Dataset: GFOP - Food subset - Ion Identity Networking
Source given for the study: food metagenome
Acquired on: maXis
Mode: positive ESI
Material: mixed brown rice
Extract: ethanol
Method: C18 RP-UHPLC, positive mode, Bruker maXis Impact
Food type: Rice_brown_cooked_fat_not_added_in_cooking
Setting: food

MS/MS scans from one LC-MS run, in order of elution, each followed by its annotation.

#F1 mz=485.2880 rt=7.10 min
315.2824;3 / 314.2777;24 / 313.2740;100 C19H37O3+ / 239.2378;3 C16H31O+ / 173.0212;5 C3H10O6P+ / 155.0107;11 C3H8O5P+ / 98.9843;5
Best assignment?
LPG 16:0, C22H45O9P, [M+H]+ (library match). (lysophosphatidylglycerol)

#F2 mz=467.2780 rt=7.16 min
315.2738;3 / 314.2793;28 / 313.2740;100 C19H37O3+ / 239.2372;12 C16H31O+ / 229.0475;5 C6H14O7P+ / 211.0404;3 / 155.0118;83 C3H8O5P+ / 137.0004;5 C3H6O4P+ / 98.9847;25 H4O4P+ / 95.0859;5 C7H11+
Which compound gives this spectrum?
Ion formula C22H44O8P+; adduct and structure open. Class: Glycerophospholipids. (p = 0.95)

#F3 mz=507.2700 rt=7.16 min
507.2697;100 C22H45NaO9P+ (precursor) / 489.2611;11 C22H43NaO8P+ loss of H2O / 433.2334;8 C19H39NaO7P+ loss of C3H6O2 / 415.2263;16 C21H36O6P+ loss of CH9NaO3 / 314.2783;21 / 313.2742;93 C19H37O3+ / 308.9497;4 / 269.0384;17 / 195.0032;97 C3H9NaO6P+ / 176.9928;43 C3H7NaO5P+
Annotation?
Lipid LPG 16:0 (C22H45O9P, [M+Na]+); chains and positions are not fixed. (p = 0.90)

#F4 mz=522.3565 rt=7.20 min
522.3559;22 C26H53NO7P+ (precursor) / 504.3449;5 C26H51NO6P+ loss of H2O / 339.2903;5 C21H39O3+ / 258.1105;3 / 185.0767;7 / 184.0737;100 C5H15NO4P+ / 125.0001;6 C2H6O4P+ / 104.1075;22 C5H14NO+ / 86.0972;4
What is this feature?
LPC 18:1, C26H52NO7P, [M+H]+; lysophosphatidylcholine by its class-specific fragments.

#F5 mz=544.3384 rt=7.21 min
544.3374;17 C26H52NNaO7P+ (precursor) / 541.3281;5 / 504.3475;6 / 487.2701;5 / 486.2690;28 / 485.2652;100 C23H43NaO7P+ loss of C3H9N / 340.2925;5 / 339.2895;17 / 146.9817;16 C2H5NaO4P+ / 104.1077;35 C5H14NO+
Annotation?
Level 3: C26H52NO7P | [M+Na]+ | LPC 18:1 or isomer. Double-bond position and branching are not determined. Belongs to lysophosphatidylcholine.

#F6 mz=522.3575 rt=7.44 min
522.3551;13 C26H53NO7P+ (precursor) / 520.3355;9 / 504.3425;5 / 185.0775;9 / 184.0744;100 C5H15NO4P+ / 124.9980;9 / 104.1074;27 C5H14NO+
Identity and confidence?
LPC 18:1, C26H52NO7P, [M+H]+; lysophosphatidylcholine by its class-specific fragments.

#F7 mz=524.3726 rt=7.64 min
524.3724;28 C26H55NO7P+ (precursor) / 506.3609;5 C26H53NO6P+ loss of H2O / 341.3061;5 C21H41O3+ / 258.1105;4 / 185.0770;7 / 184.0740;100 C5H15NO4P+ / 125.0007;6 C2H6O4P+ / 104.1077;20 C5H14NO+ / 86.0975;3
What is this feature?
Level 3: LPC 18:0 | C26H54NO7P | [M+H]+. The spectrum gives chain length, not branching or attachment site.

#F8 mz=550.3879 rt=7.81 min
550.3873;26 C28H57NO7P+ (precursor) / 533.3767;5 / 532.3818;5 / 258.1107;3 / 185.0760;5 / 184.0741;100 C5H15NO4P+ / 125.0019;3 / 104.1072;21 C5H14NO+
Which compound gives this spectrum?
lysophosphatidylcholine; LPC 20:1; C28H56NO7P; [M+H]+.

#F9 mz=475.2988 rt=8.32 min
419.2364;10 C24H36O4P+ loss of C4H8 / 365.1773;3 / 364.1767;27 / 363.1724;94 C20H28O4P+ / 325.1242;3 / 309.1209;4 / 308.1146;18 / 307.1111;100 C16H20O4P+ / 252.0527;13 / 251.0469;82 C12H12O4P+
What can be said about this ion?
C28H44O4P+; most likely C28H43O4P as [M+H]+. No structure assigned. Class: Organic phosphoric acids and derivatives. (p = 0.90).
Possible structures for C28H43O4P [M+H]+ (probability): bis(2,4-ditert-butylphenyl) hydrogen phosphate, CC(C)(C)c1ccc(OP(=O)(O)Oc2ccc(C(C)(C)C)cc2C(C)(C)C)c(C(C)(C)C)c1: 30%; bis(2,6-ditert-butylphenyl) hydrogen phosphate, CC(C)(C)c1cccc(C(C)(C)C)c1OP(=O)(O)Oc1c(C(C)(C)C)cccc1C(C)(C)C: 7%; CC(C)(C)CC(C)(C)c1ccc(OP(=O)(O)Oc2ccc(C(C)(C)CC(C)(C)C)cc2)cc1: 4%; bis(3,5-ditert-butylphenyl) hydrogen phosphate, CC(C)(C)c1cc(OP(=O)(O)Oc2cc(C(C)(C)C)cc(C(C)(C)C)c2)cc(C(C)(C)C)c1: 3%; something else: 56%

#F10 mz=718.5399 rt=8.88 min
579.5277;5 / 578.5229;6 / 577.5204;7 C37H69O4+ / 575.5063;7 C37H67O4+ / 313.2741;7 C19H37O3+ / 309.2994;32 / 308.2960;100 C20H38NO+ / 307.2797;5 / 306.2807;43 C20H36NO+ / 282.2788;8 C18H36NO+
Best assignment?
Lipid PE 34:1 (C39H76NO8P, [M+H]+); chains and positions are not fixed. (p = 0.94)

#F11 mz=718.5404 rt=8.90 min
578.5297;3 / 577.5240;5 C37H69O4+ / 575.5121;4 / 314.2839;4 / 313.2760;7 C19H37O3+ / 309.2995;18 / 308.2966;100 C20H38NO+ / 307.2855;11 / 306.2801;33 C20H36NO+ / 282.2840;9
Identity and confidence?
Lipid PE 34:1 (C39H76NO8P, [M+H]+); chains and positions are not fixed. (p = 0.94)

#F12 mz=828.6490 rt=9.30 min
689.6382;11 / 688.6333;49 / 687.6332;100 C45H83O4+ / 603.5390;5 C39H71O4+ / 425.3972;3 / 306.2802;6 C20H36NO+ / 226.0473;8 C6H13NO6P+ / 184.0728;9
Best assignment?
Ion formula C47H91NO8P+; adduct and structure open. Class: Glycerophospholipids. (p = 0.99)

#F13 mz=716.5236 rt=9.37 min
577.5181;19 C37H69O4+ / 576.5093;40 / 575.5049;78 C37H67O4+ / 313.2784;10 C22H35N+• / 309.2983;8 / 308.2978;100 / 307.2834;11 / 306.2789;47 C20H36NO+ / 282.2809;16 C18H36NO+ / 239.2391;6 C16H31O+
Identity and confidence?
Fragments are those of a phosphatidylethanolamine. Mass fits PE 34:2, C39H74NO8P, as [M+H]+. Only the total of carbons and double bonds is known.

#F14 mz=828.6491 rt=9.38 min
690.6376;3 / 689.6329;12 / 688.6337;56 / 687.6305;100 C45H83O4+ / 687.5360;3 / 603.5306;4 / 306.2749;4 / 263.2384;4 C18H31O+ / 226.0445;5 / 184.0740;8 C5H15NO4P+
What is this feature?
Ion formula C47H91NO8P+; adduct and structure open. Class: Glycerophospholipids. (p = 0.99)

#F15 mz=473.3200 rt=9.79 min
473.3202;4 C29H46O3P+ (precursor) / 418.2579;7 / 417.2581;19 C25H38O3P+ loss of C4H8 / 363.1980;3 / 362.1971;25 / 361.1938;100 C21H30O3P+ / 306.1346;9 / 305.1310;48 C17H22O3P+ / 249.0680;16 C13H14O3P+
What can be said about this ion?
C29H46O3P+; most likely C29H45O3P as [M+H]+. No structure assigned. Class: Benzene and substituted derivatives. (p = 0.94).
Possible structures for C29H45O3P [M+H]+ (probability): CC(C)(C)c1ccc(OP(C)(=O)Oc2ccc(C(C)(C)C)cc2C(C)(C)C)c(C(C)(C)C)c1: 25%; bis(2,4-ditert-butylphenyl) methyl phosphite, COP(Oc1ccc(C(C)(C)C)cc1C(C)(C)C)Oc1ccc(C(C)(C)C)cc1C(C)(C)C: 14%; Cc1cc(C(C)(C)C)c(OP(O)Oc2ccc(C(C)(C)C)cc2C(C)(C)C)c(C(C)(C)C)c1: 11%; something else: 50%

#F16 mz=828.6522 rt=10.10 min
689.6339;12 / 688.6327;41 / 687.6311;100 C45H83O4+ / 687.5413;7 / 425.4019;4 C27H53O3+ / 306.2810;3 / 184.0747;6 C5H15NO4P+
What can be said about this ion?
Ion formula C47H91NO8P+; adduct and structure open. Class: Glycerophospholipids. (p = 0.99)

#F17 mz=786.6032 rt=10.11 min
786.6003;8 C44H85NO8P+ (precursor) / 185.0772;6 / 184.0737;100 C5H15NO4P+
What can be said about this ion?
Ion formula C44H85NO8P+; adduct and structure open. Class: Glycerophospholipids. (p = 1.00)

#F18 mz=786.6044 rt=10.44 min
786.6039;8 C44H85NO8P+ (precursor) / 185.0761;6 / 184.0740;100 C5H15NO4P+
Identity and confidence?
Ion formula C44H85NO8P+; adduct and structure open. Class: Glycerophospholipids. (p = 1.00)

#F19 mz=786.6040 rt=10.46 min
786.6060;11 C44H85NO8P+ (precursor) / 185.0787;5 / 184.0736;100 C5H15NO4P+
Which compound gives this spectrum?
PC 36:2, C44H84NO8P, [M+H]+; phosphatidylcholine by its class-specific fragments.

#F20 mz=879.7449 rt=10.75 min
879.7430;100 C57H99O6+ (precursor) / 877.7263;14 / 601.5131;12 / 600.5061;17 / 599.5021;43 C39H67O4+ / 597.4892;10 C39H65O4+ / 575.5037;9 C37H67O4+ / 543.4790;9 C36H63O3+ / 339.2856;7 / 261.2237;10 C18H29O+
Identity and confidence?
Ion formula probably C57H99O6+.

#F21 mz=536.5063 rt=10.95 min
534.5618;4 / 363.1729;6 / 299.3091;7 / 282.2791;24 C18H36NO+ / 281.2940;5 / 281.2659;7 / 280.2647;18 C18H34NO+ / 263.2576;24 / 262.2534;100 C18H32N+ / 250.2527;8 C17H32N+
Which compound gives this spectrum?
C34H66NO3+; most likely C34H65NO3 as [M+H]+. No structure assigned. Class: Sphingolipids. (p = 0.96)

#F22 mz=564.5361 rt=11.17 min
564.5364;15 C36H70NO3+ (precursor) / 561.3218;13 / 547.5251;37 / 546.5240;100 C36H68NO2+ loss of H2O / 310.3108;37 C20H40NO+ / 285.2981;13 / 284.2960;69 C18H38NO+ / 282.2808;34 C18H36NO+ / 267.2887;14 / 266.2859;39 C18H36N+
Identity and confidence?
C36H70NO3+; most likely C36H69NO3 as [M+H]+. No structure assigned. Class: Sphingolipids. (p = 0.97)

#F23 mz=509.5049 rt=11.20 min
509.5082;8 C32H65N2O2+ (precursor) / 507.3345;9 / 299.3073;20 C18H39N2O+ / 283.2820;18 / 282.2804;100 C18H36NO+ / 281.2950;11 C18H37N2+ / 271.2752;16 C16H35N2O+ / 255.2529;13 / 254.2484;89 C16H32NO+ / 226.2182;16 C14H28NO+
Which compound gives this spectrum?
C32H65N2O2+; most likely C32H64N2O2 as [M+H]+. No structure assigned. Class: Fatty Acyls. (p = 0.93).
Possible structures for C32H64N2O2 [M+H]+ (probability): N-[2-(tetradecanoylamino)ethyl]hexadecanamide, CCCCCCCCCCCCCCCC(=O)NCCNC(=O)CCCCCCCCCCCCC: 50%; something else: 50%

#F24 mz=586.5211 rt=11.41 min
583.4948;2 / 558.0196;4 / 325.2929;6 / 324.2903;26 C20H38NO2+ / 308.2865;3 / 307.2814;24 / 306.2805;100 C20H36NO+
What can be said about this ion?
C38H68NO3+; most likely C38H67NO3 as [M+H]+. No structure assigned. Class: Fatty Acyls. (p = 0.94).
Possible structures for C38H67NO3 [M+H]+ (probability): CCCCCC=CCC=CCCCCCCCC(=O)NCCOC(=O)CCCCCCCC=CCC=CCCCCC (in silico): 18%; CCCCCC=CCC=CCCCCCCCC(=O)N(CCO)C(=O)CCCCCCCC=CCC=CCCCCC: 4%; something else: 78%

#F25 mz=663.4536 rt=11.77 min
663.4535;24 C42H64O4P+ (precursor) / 608.3914;27 / 607.3927;57 C38H56O4P+ loss of C4H8 / 553.3359;8 / 552.3345;39 / 551.3286;96 C34H48O4P+ / 496.2732;33 / 495.2676;100 C30H40O4P+ / 439.2062;31 C26H32O4P+ / 383.1478;8
What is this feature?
Level 2: Tris(2,4-di-tert-butylphenyl)phosphate | C42H63O4P | [M+H]+ | CC(C)(C)c1ccc(OP(=O)(Oc2ccc(C(C)(C)C)cc2C(C)(C)C)Oc2ccc(C(C)(C)C)cc2C(C)(C)C)c(C(C)(C)C)c1 Regioisomers cannot be ruled out by MS2. (Organic acids and derivatives / Organic phosphoric acids and derivatives)

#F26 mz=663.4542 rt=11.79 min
663.4536;18 C42H64O4P+ (precursor) / 608.3959;21 / 607.3933;46 C38H56O4P+ loss of C4H8 / 553.3349;7 / 552.3330;29 / 551.3292;77 C34H48O4P+ / 496.2715;33 / 495.2672;100 C30H40O4P+ / 440.2082;8 / 439.2050;32 C26H32O4P+
What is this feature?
Tris(2,4-di-tert-butylphenyl)phosphate, C42H63O4P, [M+H]+, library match (level 2). SMILES c1(C(C)(C)C)cc(C(C)(C)C)ccc1OP(=O)(Oc1ccc(C(C)(C)C)cc1C(C)(C)C)Oc1ccc(C(C)(C)C)cc1C(C)(C)C. Compound class: Organic acids and derivatives > Organic phosphoric acids and derivatives.

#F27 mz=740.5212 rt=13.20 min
601.5170;11 / 600.5058;34 / 599.5028;100 C39H67O4+ / 433.2296;4 / 337.2722;7 / 308.2985;4 / 306.2770;15 / 304.2645;6 C20H34NO+ / 263.2386;8 C18H31O+ / 81.0700;4
What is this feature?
phosphatidylethanolamine; PE 36:4; C41H74NO8P; [M+H]+. Sum composition; the individual chains are not resolved.
